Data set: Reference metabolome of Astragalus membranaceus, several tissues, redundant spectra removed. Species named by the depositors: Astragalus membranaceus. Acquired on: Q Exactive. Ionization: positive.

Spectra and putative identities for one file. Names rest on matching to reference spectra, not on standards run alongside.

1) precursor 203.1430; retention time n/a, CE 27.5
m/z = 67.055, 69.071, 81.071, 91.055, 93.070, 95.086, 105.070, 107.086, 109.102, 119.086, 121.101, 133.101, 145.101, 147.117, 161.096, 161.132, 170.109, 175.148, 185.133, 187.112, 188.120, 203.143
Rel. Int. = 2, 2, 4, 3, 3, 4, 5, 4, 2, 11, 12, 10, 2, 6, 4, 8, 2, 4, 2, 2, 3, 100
annotation = C5H7+ (loss of C9H12O), C5H9+ (loss of C9H10O), C6H9+ (loss of C8H10O), C7H7+ (loss of C7H12O), C7H9+ (loss of C7H10O), C7H11+ (loss of C7H8O), C8H9+ (loss of C6H10O), C8H11+ (loss of C6H8O), C8H13+ (loss of C6H6O), C9H11+ (loss of C5H8O), C9H13+ (loss of C5H6O), C10H13+ (loss of C4H6O), C11H13+ (loss of C3H6O), C11H15+ (loss of C3H4O), C11H13O+ (loss of C3H6), C12H17+ (loss of C2H2O), C13H14+•, C13H19+ (loss of CO), C14H17+ (loss of H2O), C13H15O+ (loss of CH4), C13H16O+•, C14H19O+ (precursor)
Annotation: Composition C14H19O+; not identified further. (p = 1.00)

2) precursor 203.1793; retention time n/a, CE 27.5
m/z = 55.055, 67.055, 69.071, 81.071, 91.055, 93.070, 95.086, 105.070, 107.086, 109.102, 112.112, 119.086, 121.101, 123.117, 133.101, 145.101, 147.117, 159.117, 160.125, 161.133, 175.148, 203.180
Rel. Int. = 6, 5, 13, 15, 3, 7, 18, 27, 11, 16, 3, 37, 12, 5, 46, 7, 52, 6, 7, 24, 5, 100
annotation = C4H7+ (loss of C11H16), C5H7+ (loss of C10H16), C5H9+ (loss of C10H14), C6H9+ (loss of C9H14), C7H7+ (loss of C8H16), C7H9+ (loss of C8H14), C7H11+ (loss of C8H12), C8H9+ (loss of C7H14), C8H11+ (loss of C7H12), C8H13+ (loss of C7H10), -, C9H11+ (loss of C6H12), C9H13+ (loss of C6H10), C9H15+ (loss of C6H8), C10H13+ (loss of C5H10), C11H13+ (loss of C4H10), C11H15+ (loss of C4H8), C12H15+ (loss of C3H8), C12H16+•, C12H17+ (loss of C3H6), C13H19+ (loss of C2H4), C15H23+ (precursor)
Annotation: Composition C15H23+; not identified further. (p = 1.00)

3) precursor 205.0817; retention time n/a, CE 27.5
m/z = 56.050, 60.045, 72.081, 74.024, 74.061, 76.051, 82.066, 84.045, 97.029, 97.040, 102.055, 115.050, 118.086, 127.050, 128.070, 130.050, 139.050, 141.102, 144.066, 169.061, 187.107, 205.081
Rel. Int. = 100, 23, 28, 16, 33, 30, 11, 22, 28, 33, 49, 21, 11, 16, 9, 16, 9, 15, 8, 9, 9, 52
annotation = C3H6N+ (loss of C4H7NO5), C2H6NO+ (loss of C5H7NO4), C4H10N+ (loss of C3H3NO5), C2H4NO2+ (loss of C5H9NO3), C3H8NO+ (loss of C4H5NO4), -, C5H8N+ (loss of C2H5NO5), C4H6NO+ (loss of C3H7NO4), C5H5O2+ (loss of C2H8N2O3), C4H5N2O+ (loss of C3H8O4), C4H8NO2+ (loss of C3H5NO3), C4H7N2O2+ (loss of C3H6O3), C5H12NO2+ (loss of C2HNO3), C5H7N2O2+ (loss of C2H6O3), C6H10NO2+ (loss of CH3NO3), C5H8NO3+ (loss of C2H5NO2), C6H7N2O2+ (loss of CH6O3), -, C6H10NO3+ (loss of CH3NO2), C7H9N2O3+ (loss of 2 H2O), -, C7H13N2O5+ (precursor)
Annotation: Composition C7H13N2O5+; not identified further. (p = 0.92).
Possible structures for C7H14N2O6 [M+H-H2O]+ (probability): 2-(carbamoylamino)-2-deoxy-galactopyranose, NC(=O)NC1C(O)OC(CO)C(O)C1O: 0.15; something else: 0.85

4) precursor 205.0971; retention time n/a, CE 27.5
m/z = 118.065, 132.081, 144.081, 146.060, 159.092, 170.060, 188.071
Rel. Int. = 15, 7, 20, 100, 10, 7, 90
annotation = C8H8N+ (loss of C3H5NO2), C9H10N+ (loss of C2H3NO2), C10H10N+ (loss of CH3NO2), C9H8NO+ (loss of C2H5NO), C10H11N2+ (loss of CH2O2), C11H8NO+ (loss of H2O + NH3), C11H10NO2+ (loss of NH3)
Annotation: [M+H]+, C11H12N2O2, NC(Cc1c[nH]c2ccccc12)C(=O)O, Tryptophan [level 2] The isomer O=C(O)CNCc1c[nH]c2ccccc12 fits about as well.

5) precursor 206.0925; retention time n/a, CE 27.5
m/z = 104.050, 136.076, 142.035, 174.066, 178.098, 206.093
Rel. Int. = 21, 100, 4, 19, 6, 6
annotation = C7H6N+ (loss of C3H6N2O2), C8H10NO+ (loss of C2H2N2O), -, C9H8N3O+ (loss of CH4O), C9H12N3O+ (loss of CO), C10H12N3O2+ (precursor)
Annotation: C10H12N3O2+; most likely C10H11N3O2 as [M+H]+. No structure assigned. (p = 0.79)

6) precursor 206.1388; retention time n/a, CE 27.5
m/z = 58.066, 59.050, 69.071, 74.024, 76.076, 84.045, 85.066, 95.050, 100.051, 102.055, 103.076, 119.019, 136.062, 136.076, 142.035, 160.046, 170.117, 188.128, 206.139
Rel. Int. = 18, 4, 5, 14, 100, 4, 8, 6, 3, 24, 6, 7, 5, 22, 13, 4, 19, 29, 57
annotation = C3H8N+ (loss of C6H12O4), C3H7O+ (loss of C6H13NO3), C5H9+ (loss of C4H11NO4), C2H4NO2+ (loss of C7H16O2), C3H10NO+ (loss of C6H10O3), C4H6NO+ (loss of C5H14O3), C5H9O+ (loss of C4H11NO3), C6H7O+ (loss of C3H13NO3), -, C4H8NO2+ (*C(=O)NCCCO), C5H11O2+ (*C(O)C(C)(C)CO), -, -, -, -, -, C9H16NO2+ (loss of 2 H2O), C9H18NO3+ (loss of H2O), C9H20NO4+ (precursor)
Annotation: C9H19NO4, seen as [M+H]+. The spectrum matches Dexpanthenol, CC(C)(CO)C(O)C(=O)NCCCO (MSI level 2).

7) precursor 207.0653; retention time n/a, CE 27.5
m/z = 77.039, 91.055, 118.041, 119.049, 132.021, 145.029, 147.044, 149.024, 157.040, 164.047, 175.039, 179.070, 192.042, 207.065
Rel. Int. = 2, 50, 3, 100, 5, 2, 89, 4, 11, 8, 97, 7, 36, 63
annotation = C6H5+ phenyl, C7H7+ benzyl/tropylium, -, C8H7O+ (loss of C3H4O3), -, C9H5O2+ (loss of C2H6O2), C9H7O2+ coumaroyl acylium, C8H5O3+ (loss of C3H6O), -, -, C10H7O3+ (loss of CH4O), C10H11O3+ (loss of CO), C10H8O4+•, C11H11O4+ (precursor)
Annotation: Sinapic acid, C11H12O5, [M+H-H2O]+, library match (level 2). SMILES COc1cc(C=CC(=O)O)cc(OC)c1O

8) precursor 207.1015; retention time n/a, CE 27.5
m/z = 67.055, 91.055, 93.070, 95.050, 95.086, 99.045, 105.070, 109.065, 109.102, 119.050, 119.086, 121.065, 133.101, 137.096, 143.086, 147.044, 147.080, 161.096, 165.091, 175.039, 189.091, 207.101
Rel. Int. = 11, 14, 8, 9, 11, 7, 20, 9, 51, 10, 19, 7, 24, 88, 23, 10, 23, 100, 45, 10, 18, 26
annotation = C5H7+ (loss of C7H8O3), C7H7+ (loss of C5H8O3), C7H9+ (loss of C5H6O3), C6H7O+ (loss of C6H8O2), C7H11+ (loss of C5H4O3), C5H7O2+ (loss of C7H8O), C8H9+ (loss of C4H6O3), C7H9O+ (loss of C5H6O2), C8H13+ (loss of C4H2O3), C8H7O+ (loss of C4H8O2), C9H11+ (loss of C3H4O3), C8H9O+ (loss of C4H6O2), C10H13+ (loss of C2H2O3), C9H13O+ (loss of C3H2O2), C11H11+ (loss of CH2O2 + H2O), C9H7O2+ (loss of C3H8O), C10H11O+ (loss of C2H4O2), C11H13O+ (loss of CH2O2), C10H13O2+ (loss of C2H2O), -, C12H13O2+ (loss of H2O), C12H15O3+ (precursor)
Annotation: Composition C12H15O3+; not identified further. (p = 1.00)

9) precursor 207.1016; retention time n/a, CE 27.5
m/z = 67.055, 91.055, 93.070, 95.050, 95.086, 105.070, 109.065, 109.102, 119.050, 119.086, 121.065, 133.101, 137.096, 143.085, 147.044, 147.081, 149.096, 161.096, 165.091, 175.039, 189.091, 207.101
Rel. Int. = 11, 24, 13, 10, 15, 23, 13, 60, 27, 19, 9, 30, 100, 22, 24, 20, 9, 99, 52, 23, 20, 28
annotation = C5H7+ (loss of C7H8O3), C7H7+ (loss of C5H8O3), C7H9+ (loss of C5H6O3), C6H7O+ (loss of C6H8O2), C7H11+ (loss of C5H4O3), C8H9+ (loss of C4H6O3), C7H9O+ (loss of C5H6O2), C8H13+ (loss of C4H2O3), C8H7O+ (loss of C4H8O2), C9H11+ (loss of C3H4O3), C8H9O+ (loss of C4H6O2), C10H13+ (loss of C2H2O3), C9H13O+ (loss of C3H2O2), C11H11+ (loss of CH2O2 + H2O), C9H7O2+ (loss of C3H8O), C10H11O+ (loss of C2H4O2), C10H13O+ (loss of C2H2O2), C11H13O+ (loss of CH2O2), C10H13O2+ (loss of C2H2O), -, C12H13O2+ (loss of H2O), C12H15O3+ (precursor)
Annotation: Composition C12H15O3+; not identified further. (p = 1.00)

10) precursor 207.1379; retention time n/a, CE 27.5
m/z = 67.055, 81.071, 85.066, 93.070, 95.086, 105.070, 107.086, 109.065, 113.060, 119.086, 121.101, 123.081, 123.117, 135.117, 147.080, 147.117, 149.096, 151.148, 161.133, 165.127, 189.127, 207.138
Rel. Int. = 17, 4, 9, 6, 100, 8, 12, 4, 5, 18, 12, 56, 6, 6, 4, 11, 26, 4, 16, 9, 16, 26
annotation = C5H7+ (loss of C8H12O2), C6H9+ (loss of C7H10O2), C5H9O+ (loss of C8H10O), C7H9+ (loss of C6H10O2), C7H11+ (loss of C6H8O2), C8H9+ (loss of C5H10O2), C8H11+ (loss of C5H8O2), -, C6H9O2+ (loss of C7H10), C9H11+ (loss of C4H8O2), C9H13+ (loss of C4H6O2), C8H11O+ (loss of C5H8O), C9H15+ (loss of C4H4O2), C10H15+ (loss of C3H4O2), -, C11H15+ (loss of C2H4O2), C10H13O+ (loss of C3H6O), C11H19+ (loss of C2O2), C12H17+ (loss of CH2O2), C11H17O+ (loss of C2H2O), C13H17O+ (loss of H2O), C13H19O2+ (precursor)
Annotation: Composition C13H19O2+; not identified further. (p = 1.00).
Possible structures for C13H18O2 [M+H]+ (probability): 4-Oxo-b-ionone, CC(=O)C=CC1=C(C)C(=O)CCC1(C)C: 0.08; 3,5,5-trimethyl-4-[(E)-3-oxobut-1-enyl]cyclohex-2-en-1-one, CC(=O)C=CC1C(C)=CC(=O)CC1(C)C: 0.05; something else: 0.87

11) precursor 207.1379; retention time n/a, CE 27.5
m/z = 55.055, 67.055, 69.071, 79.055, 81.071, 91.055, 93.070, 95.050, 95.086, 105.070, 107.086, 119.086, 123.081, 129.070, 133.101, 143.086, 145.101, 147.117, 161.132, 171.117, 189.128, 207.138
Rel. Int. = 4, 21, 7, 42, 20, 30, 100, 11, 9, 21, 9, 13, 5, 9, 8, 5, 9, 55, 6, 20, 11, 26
annotation = C4H7+ (loss of C9H12O2), C5H7+ (loss of C8H12O2), C5H9+ (loss of C8H10O2), C6H7+ (loss of C7H12O2), C6H9+ (loss of C7H10O2), C7H7+ (loss of C6H12O2), C7H9+ (loss of C6H10O2), C6H7O+ (loss of C7H12O), C7H11+ (loss of C6H8O2), C8H9+ (loss of C5H10O2), C8H11+ (loss of C5H8O2), C9H11+ (loss of C4H8O2), C8H11O+ (loss of C5H8O), C10H9+ (loss of C3H10O2), C10H13+ (loss of C3H6O2), C11H11+ (loss of C2H8O2), C11H13+ (loss of C2H6O2), C11H15+ (loss of C2H4O2), C12H17+ (loss of CH2O2), C13H15+ (loss of 2 H2O), C13H17O+ (loss of H2O), C13H19O2+ (precursor)
Annotation: Composition C13H19O2+; not identified further. (p = 1.00)

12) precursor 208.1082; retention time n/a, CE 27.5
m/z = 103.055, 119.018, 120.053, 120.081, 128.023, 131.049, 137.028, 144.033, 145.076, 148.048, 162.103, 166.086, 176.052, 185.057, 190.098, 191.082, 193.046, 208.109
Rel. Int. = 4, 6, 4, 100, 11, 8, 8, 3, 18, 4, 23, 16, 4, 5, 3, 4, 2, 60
annotation = -, -, -, C8H10N+ (loss of C2H4N2O2), -, C9H7O+ (loss of CH7N3O), -, -, C9H9N2+ (loss of CH5NO2), -, C9H12N3+ (loss of CH2O2), C9H12NO2+ (loss of CH2N2), -, -, -, C10H11N2O2+ (loss of NH3), -, C10H14N3O2+ (precursor)
Annotation: C10H14N3O2+; most likely C10H13N3O2 as [M+H]+. No structure assigned. (p = 0.96).
Possible structures for C10H13N3O2 [M+H]+ (probability): 2-(diaminomethylideneamino)-3-phenylpropanoic acid, NC(N)=NC(Cc1ccccc1)C(=O)O: 0.24; something else: 0.76
